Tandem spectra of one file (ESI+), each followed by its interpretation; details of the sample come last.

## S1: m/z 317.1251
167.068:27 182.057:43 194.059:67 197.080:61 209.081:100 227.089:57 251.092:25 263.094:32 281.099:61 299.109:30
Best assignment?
C14H21O8+; most likely C14H20O8 as [M+H]+. No structure assigned. Confidence 0.93. Eluted at 2.4 min.
Assigned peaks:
- 167.068 C9H11O3+
- 197.080 C10H13O4+
- 209.081 C11H13O4+
- 227.089 C11H15O5+ (loss of C3H6O3)
- 251.092 C13H15O5+ (loss of CH6O3)
- 263.094 C14H15O5+ (loss of 3 H2O)
- 281.099 C14H17O6+ (loss of 2 H2O)
- 299.109 C14H19O7+ (loss of H2O)

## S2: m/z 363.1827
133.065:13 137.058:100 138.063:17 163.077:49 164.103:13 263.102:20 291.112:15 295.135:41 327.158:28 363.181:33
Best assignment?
Ion formula C20H27O6+; adduct and structure open. Confidence 0.93. Eluted at 3.0 min.
Chance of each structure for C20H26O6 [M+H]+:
- Secoisolariciresinol, COc1cc(CC(CO)C(CO)Cc2ccc(O)c(OC)c2)ccc1O 0.19
- Tetrahydrodehydrodiconiferyl alcohol, COc1cc(CC(CO)c2cc(CCCO)cc(OC)c2O)ccc1O 0.11
- COc1cc(CC(CO)C(CO)Cc2ccc(O)c(CO)c2)ccc1O 0.06
- none of these 0.64
Assigned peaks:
- 133.065 C9H9O+
- 137.058 C8H9O2+
- 163.077 C10H11O2+
- 295.135 C19H19O3+ (loss of CH8O3)
- 327.158 C20H23O4+ (loss of 2 H2O)
- 363.181 C20H27O6+ precursor

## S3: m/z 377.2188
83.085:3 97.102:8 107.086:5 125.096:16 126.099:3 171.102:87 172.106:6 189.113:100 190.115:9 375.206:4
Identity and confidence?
Ion formula C18H33O8+; adduct and structure open. Confidence 1.00. Eluted at 3.2 min.
Assigned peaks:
- 97.102 C7H13+
- 107.086 C8H11+
- 125.096 C8H13O+
- 171.102 C9H15O3+
- 189.113 C9H17O4+

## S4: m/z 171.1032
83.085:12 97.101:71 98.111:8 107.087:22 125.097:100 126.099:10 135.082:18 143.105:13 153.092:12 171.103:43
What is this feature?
Ion formula C9H15O3+; adduct and structure open. Confidence 0.98. Eluted at 3.2 min.
Chance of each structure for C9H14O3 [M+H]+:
- 3-butyl-3-methyloxolane-2,5-dione, CCCCC1(C)CC(=O)OC1=O 0.05
- 3,3,4,4-tetramethyloxane-2,6-dione, CC1(C)CC(=O)OC(=O)C1(C)C 0.05
- 3-methyl-3-propyloxane-2,6-dione, CCCC1(C)CCC(=O)OC1=O 0.03
- none of these 0.87
Assigned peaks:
- 83.085 C6H11+ (loss of C3H4O3)
- 97.101 C7H13+ (loss of C2H2O3)
- 107.087 C8H11+ (loss of CH2O2 + H2O)
- 125.097 C8H13O+ (loss of CH2O2)
- 135.082 C9H11O+ (loss of 2 H2O)
- 143.105 C8H15O2+ (loss of CO)
- 153.092 C9H13O2+ (loss of H2O)
- 171.103 C9H15O3+ precursor

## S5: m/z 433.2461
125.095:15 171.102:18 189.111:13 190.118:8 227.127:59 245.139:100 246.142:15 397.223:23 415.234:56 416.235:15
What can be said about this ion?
Best ion formula, uncertain: C21H37O9+. Eluted at 4.4 min.
Assigned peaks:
- 125.095 C8H13O+
- 171.102 C9H15O3+
- 189.111 C9H17O4+
- 227.127 C12H19O4+
- 245.139 C12H21O5+
- 397.223 C21H33O7+ (loss of 2 H2O)
- 415.234 C21H35O8+ (loss of H2O)

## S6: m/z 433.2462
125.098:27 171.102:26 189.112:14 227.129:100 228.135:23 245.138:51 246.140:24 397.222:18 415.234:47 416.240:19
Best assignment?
Best ion formula, uncertain: C21H37O9+. Eluted at 4.4 min.
Assigned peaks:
- 171.102 C9H15O3+
- 189.112 C9H17O4+
- 227.129 C12H19O4+
- 245.138 C12H21O5+
- 397.222 C21H33O7+ (loss of 2 H2O)
- 415.234 C21H35O8+ (loss of H2O)

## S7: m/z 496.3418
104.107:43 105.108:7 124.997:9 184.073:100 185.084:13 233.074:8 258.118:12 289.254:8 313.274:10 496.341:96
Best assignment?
Ion formula C24H51NO7P+; adduct and structure open. Class: Glycerophospholipids. Confidence 0.99. Eluted at 5.8 min.
Assigned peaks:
- 104.107 C5H14NO+
- 184.073 C5H15NO4P+
- 313.274 C19H37O3+
- 496.341 C24H51NO7P+ precursor

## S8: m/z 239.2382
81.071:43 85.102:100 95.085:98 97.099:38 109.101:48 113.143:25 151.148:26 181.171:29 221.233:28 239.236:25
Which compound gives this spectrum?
Ion formula C16H31O+; adduct and structure open. Confidence 1.00. Eluted at 7.8 min.
Assigned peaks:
- 81.071 C6H9+
- 85.102 C6H13+
- 95.085 C7H11+
- 97.099 C7H13+
- 109.101 C8H13+
- 151.148 C11H19+ (loss of C5H12O)
- 239.236 C16H31O+ precursor

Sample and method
Source: Homo sapiens
Acquired on: maXis
Material: phone surface swab
Extract: ethanol-water (1:1)
Method: maXis Impact, ESI positive
Time: 4 months after first collection (Time2)
Dataset: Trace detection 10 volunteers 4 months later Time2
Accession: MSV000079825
